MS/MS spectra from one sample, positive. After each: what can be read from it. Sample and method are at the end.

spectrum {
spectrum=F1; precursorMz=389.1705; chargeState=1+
[147.0806:82] = C10H11O+
[162.0914:116] = C10H12NO+
[191.0703:67] = C11H11O3+ (C9H14N2O3 lost)
[208.0970:88] = C11H14NO3+ (C9H11NO3 lost)
[297.1593:45] = C18H21N2O2+ (C2H4O4 lost)
[343.1652:219] = C19H23N2O4+ (CH2O2 lost)
[389.1708:999] = precursor
}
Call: Likely formula C20H24N2O6 ([M+H]+, ion C20H25N2O6+). (p = 0.98).
Candidates for C20H24N2O6 [M+H]+, with the chance of each: NC(Cc1ccc(OCCOc2ccc(CC(N)C(=O)O)cc2)cc1)C(=O)O (0.45) | other (0.55)

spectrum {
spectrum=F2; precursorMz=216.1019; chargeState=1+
[130.0652:340] = C9H8N+ (C4H6O2 lost)
[158.0602:999] = C10H8NO+ (C3H6O lost)
[159.0675:78]
[216.1020:351] = precursor
}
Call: Likely formula C13H13NO2 ([M+H]+, ion C13H14NO2+). (p = 0.98).

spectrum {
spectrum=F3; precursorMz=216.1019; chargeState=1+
[130.0652:312] = C9H8N+ (C4H6O2 lost)
[158.0601:999] = C10H8NO+ (C3H6O lost)
[159.0675:76]
[216.1018:351] = precursor
}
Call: Likely formula C13H13NO2 ([M+H]+, ion C13H14NO2+). (p = 0.98).

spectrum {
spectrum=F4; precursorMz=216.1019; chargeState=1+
[130.0652:323] = C9H8N+ (C4H6O2 lost)
[158.0601:999] = C10H8NO+ (C3H6O lost)
[159.0673:77]
[216.1019:333] = precursor
}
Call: Likely formula C13H13NO2 ([M+H]+, ion C13H14NO2+). (p = 0.98).

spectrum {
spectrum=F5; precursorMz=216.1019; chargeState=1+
[130.0652:365] = C9H8N+ (C4H6O2 lost)
[144.0808:255] = C10H10N+ (C3H4O2 lost)
[158.0601:999] = C10H8NO+ (C3H6O lost)
[216.1018:350] = precursor
}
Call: Likely formula C13H13NO2 ([M+H]+, ion C13H14NO2+). (p = 0.91).

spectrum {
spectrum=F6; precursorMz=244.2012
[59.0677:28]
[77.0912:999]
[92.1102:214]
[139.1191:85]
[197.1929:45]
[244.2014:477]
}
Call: No annotation.

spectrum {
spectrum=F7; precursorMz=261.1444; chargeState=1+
[84.0444:651] = C4H6NO+ (C7H15NO4 lost)
[86.0964:999] = C5H12N+ (C6H9NO5 lost)
[132.1019:449] = C6H14NO2+ (C5H7NO3 lost)
[261.1454:200] = precursor
}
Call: Likely formula C11H20N2O5 ([M+H]+, ion C11H21N2O5+). Likely class: Carboxylic acids and derivatives. (p = 1.00).
Candidates for C11H20N2O5 [M+H]+, with the chance of each: gamma-Glutamylleucine, CC(C)CC(NC(=O)CCC(N)C(=O)O)C(=O)O (0.19) | gamma-Glu-Ile, CCC(C)C(NC(=O)CCC(N)C(=O)O)C(=O)O (0.11) | Glu-Leu, CC(C)CC(NC(=O)C(N)CCC(=O)O)C(=O)O (0.09) | other (0.61)

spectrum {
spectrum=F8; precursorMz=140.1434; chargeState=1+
[43.0178:58]
[58.0651:860] = C3H8N+ (C6H10 lost)
[99.0804:38]
[140.1434:999] = precursor
}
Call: Ion formula C9H18N+; adduct and structure open. (p = 1.00).
Candidates for C9H18N [M]+, with the chance of each: 4-ethylidene-1,1-dimethylpiperidin-1-ium, CC=C1CC[N+](C)(C)CC1 (0.05) | 1,1,4-trimethyl-2,3,6,7-tetrahydroazepin-1-ium, CC1=CCC[N+](C)(C)CC1 (0.04) | 1,1,3,5-tetramethyl-3,6-dihydro-2H-pyridin-1-ium, CC1=CC(C)C[N+](C)(C)C1 (0.04) | CCC1=CCC[N+](C)(C)C1 (in silico) (0.04) | other (0.83)
